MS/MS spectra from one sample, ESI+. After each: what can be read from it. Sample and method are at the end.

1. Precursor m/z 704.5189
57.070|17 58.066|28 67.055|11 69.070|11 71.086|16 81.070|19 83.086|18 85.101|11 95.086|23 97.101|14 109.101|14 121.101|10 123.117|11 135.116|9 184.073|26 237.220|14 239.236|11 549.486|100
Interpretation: Likely formula C38H74NO8P ([M+H]+, ion C38H75NO8P+). Likely class: Glycerophospholipids. RT = 1418 s.
Assigned peaks: 57.070 = C4H9+; 58.066 = C3H8N+; 67.055 = C5H7+; 69.070 = C5H9+; 71.086 = C5H11+; 81.070 = C6H9+; 83.086 = C6H11+; 85.101 = C6H13+; 95.086 = C7H11+; 97.101 = C7H13+; 109.101 = C8H13+; 121.101 = C9H13+; 123.117 = C9H15+; 135.116 = C10H15+; 184.073 = C5H15NO4P+; 237.220 = C16H29O+; 239.236 = C16H31O+; 549.486 = C35H65O4+
Possible structures for C38H74NO8P [M+H]+ (probability): CCCCCCC=CCCCCCCCC(=O)OC(COC(=O)CCCCCCCCCCCCCCC)COP(=O)(O)OCCNC: 0.45; CCCCC=CCCCCCCCC(=O)OC(COC(=O)CCCCCCCCCCCCCCCCC)COP(=O)(O)OCCNC: 0.03; none of these: 0.52

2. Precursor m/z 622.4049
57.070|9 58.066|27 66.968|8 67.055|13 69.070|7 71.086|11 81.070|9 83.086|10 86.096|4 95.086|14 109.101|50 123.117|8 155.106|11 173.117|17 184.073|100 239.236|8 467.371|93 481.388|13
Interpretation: Ion formula C31H61NO9P+; adduct and structure open. RT = 1415 s.
Assigned peaks: 57.070 = C4H9+; 58.066 = C3H8N+; 67.055 = C5H7+; 69.070 = C5H9+; 71.086 = C5H11+; 81.070 = C6H9+; 83.086 = C6H11+; 95.086 = C7H11+; 109.101 = C8H13+; 123.117 = C9H15+; 155.106 = C9H15O2+; 173.117 = C9H17O3+; 184.073 = C5H15NO4P+; 239.236 = C16H31O+; 467.371 = C28H51O5+; 481.388 = C29H53O5+

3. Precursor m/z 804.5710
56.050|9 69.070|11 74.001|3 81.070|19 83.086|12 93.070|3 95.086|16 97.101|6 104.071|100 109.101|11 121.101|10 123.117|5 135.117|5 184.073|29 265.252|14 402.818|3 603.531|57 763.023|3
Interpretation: Likely formula C43H82NO10P ([M+H]+, ion C43H83NO10P+). RT = 1418 s.
Assigned peaks: 56.050 = C3H6N+; 69.070 = C5H9+; 81.070 = C6H9+; 83.086 = C6H11+; 95.086 = C7H11+; 97.101 = C7H13+; 104.071 = C4H10NO2+; 109.101 = C8H13+; 121.101 = C9H13+; 123.117 = C9H15+; 135.117 = C10H15+; 184.073 = C5H15NO4P+; 265.252 = C18H33O+
Possible structures (probability): CCCCCCCCC=CCCCCCCCC(=O)OCC(COP(=O)(O)OCC(N)(CO)CO)OC(=O)CCCCCCCC=CCCCCCCCC as [M+H]+: 0.30; CCCCCCCCC=CCCCCCCCC(=O)OCC(COP(=O)(O)OCC(C)C(=O)O)OC(=O)CCCCCCCC=CCCCCCCCC as [M+NH4]+: 0.05; none of these: 0.65

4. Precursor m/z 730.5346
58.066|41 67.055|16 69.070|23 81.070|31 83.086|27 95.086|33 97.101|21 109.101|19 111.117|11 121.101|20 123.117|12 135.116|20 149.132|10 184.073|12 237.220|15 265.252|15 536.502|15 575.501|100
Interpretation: Likely formula C40H76NO8P ([M+H]+, ion C40H77NO8P+). RT = 1415 s.
Assigned peaks: 58.066 = C3H8N+; 67.055 = C5H7+; 69.070 = C5H9+; 81.070 = C6H9+; 83.086 = C6H11+; 95.086 = C7H11+; 97.101 = C7H13+; 109.101 = C8H13+; 111.117 = C8H15+; 121.101 = C9H13+; 123.117 = C9H15+; 135.116 = C10H15+; 149.132 = C11H17+; 184.073 = C5H15NO4P+; 237.220 = C16H29O+; 265.252 = C18H33O+; 536.502 = C34H66NO3+; 575.501 = C37H67O4+
Possible structures for C40H76NO8P [M+H]+ (probability): PE-NMe(18:1(11Z)/16:1(9Z)), CCCCCCC=CCCCCCCCCCC(=O)OCC(COP(=O)(O)OCCNC)OC(=O)CCCCCCCC=CCCCCCC: 0.17; PE-NMe(16:1(9Z)/18:1(9Z)), CCCCCCC=CCCCCCCCC(=O)OCC(COP(=O)(O)OCCNC)OC(=O)CCCCCCCC=CCCCCCCCC: 0.15; none of these: 0.68

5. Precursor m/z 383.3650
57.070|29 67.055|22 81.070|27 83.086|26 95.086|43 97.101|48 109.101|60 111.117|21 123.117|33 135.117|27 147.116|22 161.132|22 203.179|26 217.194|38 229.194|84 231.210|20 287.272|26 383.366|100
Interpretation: Ion formula C28H47+; adduct and structure open. RT = 1415 s.
Assigned peaks: 57.070 = C4H9+; 67.055 = C5H7+; 81.070 = C6H9+; 83.086 = C6H11+; 95.086 = C7H11+; 97.101 = C7H13+; 109.101 = C8H13+; 111.117 = C8H15+; 123.117 = C9H15+; 135.117 = C10H15+; 147.116 = C11H15+; 161.132 = C12H17+; 203.179 = C15H23+; 217.194 = C16H25+; 229.194 = C17H25+; 231.210 = C17H27+; 383.366 = precursor

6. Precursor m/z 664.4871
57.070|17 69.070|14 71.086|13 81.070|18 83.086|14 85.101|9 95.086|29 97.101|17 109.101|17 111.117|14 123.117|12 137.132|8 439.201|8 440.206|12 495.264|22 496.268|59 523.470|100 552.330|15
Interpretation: Fragments are those of a phosphatidylethanolamine. Mass fits PE 30:0, C35H70NO8P, as [M+H]+. RT = 1414 s.
Assigned peaks: 57.070 = C4H9+; 69.070 = C5H9+; 71.086 = C5H11+; 81.070 = C6H9+; 83.086 = C6H11+; 85.101 = C6H13+; 95.086 = C7H11+; 97.101 = C7H13+; 109.101 = C8H13+; 111.117 = C8H15+; 123.117 = C9H15+; 137.132 = C10H17+; 523.470 = C33H63O4+

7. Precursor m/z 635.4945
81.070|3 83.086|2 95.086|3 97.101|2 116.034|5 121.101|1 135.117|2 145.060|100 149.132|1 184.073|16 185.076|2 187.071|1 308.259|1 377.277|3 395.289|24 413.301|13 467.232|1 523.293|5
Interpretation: Likely formula C35H68N2O6 ([M+Na]+, ion C35H68N2NaO6+). Likely class: Carboxylic acids and derivatives. This ion alone may not settle the call. RT = 1414 s.
Assigned peaks: 116.034 = C4H6NO3+; 145.060 = C5H9N2O3+; 413.301 = C22H41N2O5+

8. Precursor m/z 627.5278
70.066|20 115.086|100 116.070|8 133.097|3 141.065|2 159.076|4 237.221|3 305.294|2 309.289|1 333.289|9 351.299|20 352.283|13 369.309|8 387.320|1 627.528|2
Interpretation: Likely formula C36H70N2O6 ([M+H]+, ion C36H71N2O6+). Likely class: Carboxylic acids and derivatives. RT = 1411 s.
Assigned peaks: 70.066 = C4H8N+; 115.086 = C5H11N2O+; 116.070 = C5H10NO2+; 333.289 = C21H37N2O+; 351.299 = C21H39N2O2+; 352.283 = C21H38NO3+; 369.309 = C21H41N2O3+; 627.528 = precursor

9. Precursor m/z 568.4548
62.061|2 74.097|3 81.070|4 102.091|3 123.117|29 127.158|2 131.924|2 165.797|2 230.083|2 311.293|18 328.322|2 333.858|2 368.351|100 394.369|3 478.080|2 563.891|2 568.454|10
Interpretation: Likely formula C33H61NO6 ([M+H]+, ion C33H62NO6+). RT = 1416 s.
Assigned peaks: 81.070 = C6H9+; 123.117 = C9H15+; 368.351 = C23H46NO2+; 568.454 = precursor
Possible structures for C33H61NO6 [M+H]+ (probability): CCCCCCCCCCCCCCCCCC(=O)OCCN1C(C)(C)CC(OC(=O)CCC(=O)O)CC1(C)C (in silico): 0.22; none of these: 0.78

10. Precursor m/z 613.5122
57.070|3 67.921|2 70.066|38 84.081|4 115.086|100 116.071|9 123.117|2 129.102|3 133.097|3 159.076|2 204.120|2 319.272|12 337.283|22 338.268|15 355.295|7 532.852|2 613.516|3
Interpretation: Likely formula C35H68N2O6 ([M+H]+, ion C35H69N2O6+). RT = 1415 s.
Assigned peaks: 70.066 = C4H8N+; 115.086 = C5H11N2O+; 116.071 = C5H10NO2+; 337.283 = C20H37N2O2+; 338.268 = C20H36NO3+; 355.295 = C20H39N2O3+; 613.516 = precursor
Possible structures for C35H68N2O6 [M+H]+ (probability): CC(C)CCCCCCCCCC(O)CC(=O)OC(CCCCCCCCCC(C)C)CC(=O)NC(CCCN)C(=O)O (in silico): 0.13; none of these: 0.87

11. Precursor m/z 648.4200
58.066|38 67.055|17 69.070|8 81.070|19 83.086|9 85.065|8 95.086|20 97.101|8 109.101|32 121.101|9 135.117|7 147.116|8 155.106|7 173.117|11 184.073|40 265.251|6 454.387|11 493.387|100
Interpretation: Likely formula C33H62NO9P ([M+H]+, ion C33H63NO9P+). Likely class: Glycerophospholipids. RT = 1416 s.
Assigned peaks: 58.066 = C3H8N+; 67.055 = C5H7+; 69.070 = C5H9+; 81.070 = C6H9+; 83.086 = C6H11+; 85.065 = C5H9O+; 95.086 = C7H11+; 97.101 = C7H13+; 109.101 = C8H13+; 121.101 = C9H13+; 135.117 = C10H15+; 147.116 = C11H15+; 155.106 = C9H15O2+; 173.117 = C9H17O3+; 184.073 = C5H15NO4P+; 454.387 = C27H52NO4+; 493.387 = C30H53O5+
Possible structures for C33H62NO9P [M+H]+ (probability): CCCCCCCCC=CCCCCCCCC(=O)OCC(COP(=O)(O)OCCNC)OC(=O)CCCCCCCC=O (in silico): 0.15; none of these: 0.85

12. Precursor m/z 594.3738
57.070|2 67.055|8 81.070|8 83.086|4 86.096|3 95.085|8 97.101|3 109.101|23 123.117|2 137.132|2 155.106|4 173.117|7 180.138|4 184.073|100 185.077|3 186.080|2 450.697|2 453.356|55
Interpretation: Ion formula C29H57NO9P+; adduct and structure open. RT = 1412 s.
Assigned peaks: 67.055 = C5H7+; 81.070 = C6H9+; 95.085 = C7H11+; 109.101 = C8H13+; 173.117 = C9H17O3+; 184.073 = C5H15NO4P+; 453.356 = C27H49O5+

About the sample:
Organism: Planococcus maritimus
MS platform: Q Exactive Plus
Preparation in this study: Bacterial metabolite extracts analysed on a Q Exactive Plus LC-MS/MS.
Material: bacterial metabolite extract
Setting: Wadden Sea isolate
Title: microbeMASST submission MPI Bremen
